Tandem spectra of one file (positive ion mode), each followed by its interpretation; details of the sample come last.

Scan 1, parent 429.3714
429.3702	100	C29H49O2+ precursor
165.0907	50	C10H13O2+
163.1133	18
177.0931	13
205.1223	10	C13H17O2+
149.0951	8	C10H13O+
191.1051	7
135.0805	6	C9H11O+
81.0696	6	C6H9+
411.3615	6	C29H47O+ (H2O lost)
137.0930	6
219.1758	6
201.1271	5	C14H17O+
427.3054	4
190.0927	4
187.1065	4
205.1484	4
166.0966	4
215.1414	4	C15H19O+
171.0758	4
138.1369	3
427.2294	3
-> Composition C29H49O2+; not identified further. Confidence 0.99. It comes off at 12.8 min.

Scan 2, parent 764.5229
623.5040	100	C41H67O4+
764.5248	60	C43H75NO8P+ precursor
184.0721	60	C5H15NO4P+
624.5093	45
625.5114	17
313.2739	10	C19H37O3+
239.2348	9
123.1170	5	C9H15+
624.4565	5	C32H67NO8P+
185.0756	4
626.5190	4
385.2734	4
173.1322	4
623.4267	4
761.5969	4
97.0643	4
761.5322	3
760.5703	3
119.0836	3
101.0724	3
145.1025	3
314.2735	3
-> Composition C43H75NO8P+; not identified further. Class: Glycerophospholipids. Confidence 0.99. It comes off at 12.8 min.

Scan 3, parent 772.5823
184.0729	100	C5H15NO4P+
772.5812	24
770.5135	15
769.5904	10
768.5892	6
770.5779	6
629.5504	5	C41H73O4+
185.0747	5
355.0729	4
186.0752	3
629.4914	3
125.0012	3
299.0532	3
727.4631	3
164.0105	3
371.0992	3
282.0551	2
285.0146	2
770.4454	2
725.8153	2
728.4673	2
630.5914	2
-> Composition C43H83NO8P+; not identified further. Confidence 0.99. It comes off at 12.8 min.

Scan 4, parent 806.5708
184.0732	100	C5H15NO4P+
806.5703	23	C46H81NO8P+ precursor
185.0763	7
124.9989	5	C2H6O4P+
623.5065	2
87.0441	2
804.5862	2
86.0987	2
804.2634	2
803.5310	1
803.5731	1
264.2706	1
802.5657	1
620.4764	1
804.5424	1
104.1062	1
669.5089	1
-> Level 3: PC 38:6 | C46H80NO8P | [M+H]+. It comes off at 12.8 min.

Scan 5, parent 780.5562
184.0725	100	C5H15NO4P+
780.5561	27	C44H79NO8P+ precursor
299.0585	9
185.0726	6
225.0450	5
264.2649	5
371.1006	5
125.0008	5
223.0672	4
356.0752	4
355.0720	4
300.0626	4
778.5750	3
372.1037	3
287.0045	3
357.0624	3
373.0961	2
281.0498	2
301.0601	2
446.1231	2
447.1248	2
224.0669	2
-> Fragments are those of a phosphatidylcholine. Mass fits PC 36:5, C44H78NO8P, as [M+H]+. It comes off at 12.8 min.

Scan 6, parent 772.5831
184.0727	100	C5H15NO4P+
772.5812	21	C43H83NO8P+ precursor
769.5948	9
185.0745	7
768.5939	6
629.5483	5	C41H73O4+
770.5740	5
770.5091	5
770.6150	4
164.0070	3
355.0631	3
359.0215	3
630.5487	3
125.0003	3
186.0801	3
371.1052	2
383.2538	2
184.0417	2
628.5251	2
87.0475	2
695.5557	2
519.1484	2
-> Composition C43H83NO8P+; not identified further. Class: Glycerophospholipids. Confidence 0.99. It comes off at 12.8 min.

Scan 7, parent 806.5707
184.0726	100	C5H15NO4P+
806.5711	24	C46H81NO8P+ precursor
185.0758	6
125.0002	5	C2H6O4P+
264.2663	2
284.0032	2
803.5386	1
86.0963	1
87.0484	1
803.5781	1
792.6785	1
-> [M+H]+ of PC 38:6, C46H80NO8P (rule-based lipid annotation). It comes off at 12.9 min.

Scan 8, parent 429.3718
429.3729	100	C29H49O2+ precursor
165.0909	42	C10H13O2+
177.0905	11	C11H13O2+
427.3418	9
137.0723	7
427.2996	6
275.2086	6
166.0947	6
414.3487	6	C28H46O2+•
427.2143	6
205.1212	5	C13H17O2+
189.1262	5	C13H17O+
204.1150	5	C13H16O2+•
219.1358	5
184.0821	5
427.2677	4
163.1070	3
207.1276	3
220.1444	3
203.1479	3
233.1908	3
125.0576	3
-> Composition C29H49O2+; not identified further. Confidence 0.98. It comes off at 12.9 min.

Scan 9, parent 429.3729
429.3717	100	C29H49O2+ precursor
165.0902	29	C10H13O2+
177.0883	7
163.1133	7
427.2994	7
205.1196	5
137.0973	4
149.0964	4	C10H13O+
219.1374	4	C14H19O2+
233.1557	3
184.0740	3
191.1089	3
289.2178	3
160.1226	2
200.1231	2
143.0856	2	C11H11+
175.1075	2
317.2535	2
192.1485	2
149.1330	2	C11H17+
221.0789	2
140.9823	2
-> Composition C29H49O2+; not identified further. Confidence 0.94. It comes off at 12.9 min.

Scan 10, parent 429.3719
429.3717	100	C29H49O2+ precursor
165.0910	34	C10H13O2+
205.1179	8
191.1054	6	C12H15O2+
149.0951	6	C10H13O+
427.3045	6
166.0915	5
163.1123	5	C11H15O+
233.1515	4
167.0709	3
177.1268	3	C12H17O+
177.0884	3
81.0701	3	C6H9+
178.0967	2
193.1249	2
120.1022	2
123.0819	2
401.3337	2
175.1051	2
201.1195	2
135.0770	2
137.0950	2	C9H13O+
-> Composition C29H49O2+; not identified further. Confidence 0.99. It comes off at 12.9 min.

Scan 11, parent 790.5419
649.5209	100	C43H69O4+
790.5407	80	C45H77NO8P+ precursor
184.0717	53	C9H12O4+•
650.5249	43
354.2782	10	C24H36NO+
787.5616	9
339.2912	8
787.5065	7
651.5177	7
788.5587	6
265.2508	6	C18H33O+
786.5854	6
121.1022	6
119.0837	5
146.9782	4
173.1356	4
652.5382	4
786.5173	4
385.2812	4
266.2576	3
135.1137	3
159.1151	3
-> Composition C45H77NO8P+; not identified further. Confidence 1.00. It comes off at 12.9 min.

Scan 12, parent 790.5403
649.5196	100	C43H69O4+
790.5382	97	C45H77NO8P+ precursor
650.5238	46
184.0714	39
651.5259	10
787.5484	5
787.5029	5
339.2857	5
649.4479	5
788.5569	5
385.2739	4	C25H37O3+
788.6088	4
787.5835	4
786.5145	4
652.5229	3
125.0016	3
786.5605	3
241.1608	3
264.2719	3
185.0747	3
131.0850	3
768.6591	3
-> Composition C45H77NO8P+; not identified further. Confidence 1.00. It comes off at 12.9 min.

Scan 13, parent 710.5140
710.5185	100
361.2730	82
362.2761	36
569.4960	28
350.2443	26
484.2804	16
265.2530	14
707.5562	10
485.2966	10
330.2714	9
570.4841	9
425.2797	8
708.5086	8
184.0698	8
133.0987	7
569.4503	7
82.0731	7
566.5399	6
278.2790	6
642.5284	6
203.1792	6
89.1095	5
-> Not annotated. It comes off at 13.0 min.

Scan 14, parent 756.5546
184.0723	100	C5H15NO4P+
756.5534	18	C42H79NO8P+ precursor
185.0743	8
753.5775	6
754.5787	5
613.5617	2
547.4880	2
753.5228	2
124.9988	2
123.1169	2
86.0964	2
307.2986	2
361.2784	1
186.0679	1
393.2957	1
611.5167	1
120.9656	1
599.4469	1
733.4774	1
162.9811	1
166.1124	1
149.1299	1
-> Lipid: PC 34:3 (C42H78NO8P, [M+H]+). Sum composition; the individual chains are not resolved. It comes off at 13.0 min.

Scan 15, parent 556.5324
556.5297	100	C34H70NO4+ precursor
538.5180	50	C34H68NO3+ (H2O lost)
270.2770	22	C17H36NO+
539.5284	16
520.5066	14	C34H66NO2+ (2 H2O lost)
252.2687	9	C17H34N+
268.2675	8
554.4246	7
271.2818	6
240.2718	5
538.4639	4
540.5466	4
264.2733	3
542.4784	3
553.4266	3
109.1021	3
97.0978	3
288.2885	3	C17H38NO2+
553.3298	2
158.1097	2
185.1294	2
437.4087	2
-> C34H70NO4+; most likely C34H69NO4 as [M+H]+. No structure assigned. Confidence 0.92. It comes off at 13.0 min.

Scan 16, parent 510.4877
264.2684	100	C18H34N+
492.4779	92	C32H62NO2+ (H2O lost)
236.2371	34	C16H30N+
493.4758	25
265.2703	23
282.2783	18	C18H36NO+
254.2484	13	C16H32NO+
474.4598	10
494.4827	10
252.2692	9	C17H34N+
237.2389	8
142.9404	8
253.2657	6
224.2377	5	C15H30N+
475.4678	5
189.1886	4
493.4137	4
248.2439	3
266.2714	3
250.2544	3
228.2343	3
199.0286	3
-> [M+H]+ of Cer 32:1;O2, C32H63NO3 (rule-based lipid annotation). Only the total of carbons and double bonds is known. It comes off at 13.0 min.

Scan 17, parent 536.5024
262.2527	100	C18H32N+
518.4921	92	C34H64NO2+ (H2O lost)
280.2593	33
519.4908	26
264.2665	26	C18H34N+
282.2784	13	C18H36NO+
263.2598	12
500.4812	11	C34H62NO+ (2 H2O lost)
250.2522	9	C17H32N+
520.4986	9
265.2747	6
500.1332	5
534.4575	5
289.1290	5
265.2540	4
84.0788	4
222.1975	4
263.9899	4
354.1449	4
254.2555	4
377.2992	4
81.0674	4
-> C34H66NO3+; most likely C34H65NO3 as [M+H]+. No structure assigned. Class: Sphingolipids. Confidence 0.96. It comes off at 13.2 min.

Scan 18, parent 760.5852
184.0726	100	C5H15NO4P+
760.5873	27	C42H83NO8P+ precursor
757.5556	6
625.5196	5	C41H69O4+
185.0746	5
758.5711	3
756.5480	3
265.2498	2
339.2875	2
86.0943	2
622.4819	2
146.9786	2
330.2796	1
719.4682	1
157.1020	1
215.0883	1
186.0873	1
621.5214	1
248.1901	1
625.3916	1
442.2313	1
172.0679	1
-> PC 34:1, C42H82NO8P, [M+H]+; phosphatidylcholine by its class-specific fragments. It comes off at 13.3 min.

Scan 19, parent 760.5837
184.0720	100	C5H15NO4P+
760.5790	30	C42H83NO8P+ precursor
185.0773	10
625.5094	10
757.5658	7
124.9986	5	C2H6O4P+
758.5686	3
757.6255	3
184.0407	3
719.4677	2
357.1851	2
422.4727	2
756.5497	2
551.5020	2
433.2401	2
120.9672	2
623.5065	1
621.4763	1
146.9815	1
495.3156	1
159.1193	1
360.1464	1
-> [M+H]+ of PC 34:1, C42H82NO8P (rule-based lipid annotation). It comes off at 13.3 min.

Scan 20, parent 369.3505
369.3513	100	C27H45+ precursor
161.1324	22	C12H17+
147.1167	21	C11H15+
133.0988	7
243.2105	7	C18H27+
109.1011	6	C8H13+
95.0877	6
121.1028	4
135.1170	4	C10H15+
123.1165	4	C9H15+
149.1277	4
259.2433	4
257.2229	3
111.1160	3	C8H15+
119.0843	3	C9H11+
173.1311	3	C13H17+
233.2279	3
245.2220	3
247.2344	3
229.1952	3	C17H25+
287.2741	3	C21H35+ (C6H10 lost)
159.1168	3	C12H15+
-> Composition C27H45+; not identified further. Confidence 1.00. It comes off at 13.3 min.
Structure candidates for C27H46O [M+H-H2O]+, most likely first: Cholesterol, CC(C)CCCC(C)C1CCC2C3CC=C4CC(O)CCC4(C)C3CCC12C: 0.10; CC(C)CCCC(C)C1CCC2C3CC(O)C45CC4CCC5(C)C3CCC12C: 0.08; CC(C)CCCC(C)C1CCC2C3C(O)CC4=CCCCC4(C)C3CCC12C: 0.08; CC(C)C(C)CCCC1CCC2C3CC=C4CC(O)CCC4(C)C3CCC12C: 0.03; other: 0.71

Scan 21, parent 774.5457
774.5412	100
385.2745	93	C25H37O3+
184.0733	38	C5H15NO4P+
390.2759	38
386.2733	18
633.5208	14
508.2902	13
772.5930	11
771.5284	8
771.5975	8
770.5610	8
391.2796	7
634.5267	6
770.5198	6
119.0845	5	C9H11+
728.4725	5
387.2798	5
772.5355	4
354.2812	4
186.0774	4
193.1919	4
247.2405	4
-> Composition C45H77NO7P+; not identified further. Confidence 1.00. It comes off at 13.3 min.

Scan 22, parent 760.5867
184.0729	100	C5H15NO4P+
760.5878	38	C42H83NO8P+ precursor
185.0768	7
757.5629	5
125.0003	4	C2H6O4P+
756.5543	3
758.5601	3
146.9816	2
186.0777	2
717.4247	2
497.3014	1
758.4816	1
625.5166	1
-> C42H83NO8P+; most likely C42H82NO8P as [M+H]+. No structure assigned. Confidence 0.96. It comes off at 13.4 min.

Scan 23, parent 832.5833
832.5827	100	C48H83NO8P+ precursor
184.0730	67	C5H15NO4P+
649.5198	38
773.4990	24
146.9813	20
774.5142	17	C45H75O8P+•
829.5602	13
650.5195	12
627.5262	11
469.2679	10	C25H42O6P+
649.4438	8	C37H64NO6P+•
356.9225	6
341.3109	6
771.8835	6
830.5574	6
775.4985	5
828.5567	5
359.9277	5
830.4642	5
829.6392	4
508.3798	4	C33H50NO3+
106.0654	4	C7H8N+
-> Lipid PC 40:7 (C48H82NO8P, [M+H]+); chains and positions are not fixed. Confidence 0.90. It comes off at 13.4 min.

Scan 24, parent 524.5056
506.4938	100	C33H64NO2+ (H2O lost)
250.2532	59	C17H32N+
507.4988	32
264.2681	29	C18H34N+
268.2645	11
251.2558	9
488.4817	9	C33H62NO+ (2 H2O lost)
508.5059	7
238.2554	6
252.2660	5
265.2714	5
282.2787	4	C18H36NO+
489.4901	3
522.6037	2
506.4260	2
109.1046	2
476.4762	2
524.4987	1	C33H66NO3+ precursor
121.1050	1
145.1031	1
507.2444	1
522.4303	1
-> C33H66NO3+; most likely C33H65NO3 as [M+H]+. No structure assigned. Class: Sphingolipids. Confidence 1.00. It comes off at 13.4 min.

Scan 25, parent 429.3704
429.3735	100	C29H49O2+ precursor
165.0910	70	C10H13O2+
427.3022	19
191.1080	13
175.1111	10	C12H15O+
177.0893	9
189.1225	8
277.2283	8
187.0276	7
176.0836	6
215.1325	6
117.0701	6	C9H9+
124.0433	6
146.1063	5
427.1983	5
151.0777	5
187.1351	5
189.0729	5
219.1407	5
243.1634	5
121.1001	5	C9H13+
149.1305	5
-> Composition C29H49O2+; not identified further. Confidence 0.92. It comes off at 13.5 min.

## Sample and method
Sample origin: Mus musculus
Mass spectrometer: maXis
Sample metadata: health: obese only; extract: ethanol-water (9:1); antibiotics: none; time: 6 months; treatment: high-fat diet; strain: C57Bl/6; genotype: wild type; method: reverse phase C18, ESI positive, maXis Impact HD; material: feces
Study: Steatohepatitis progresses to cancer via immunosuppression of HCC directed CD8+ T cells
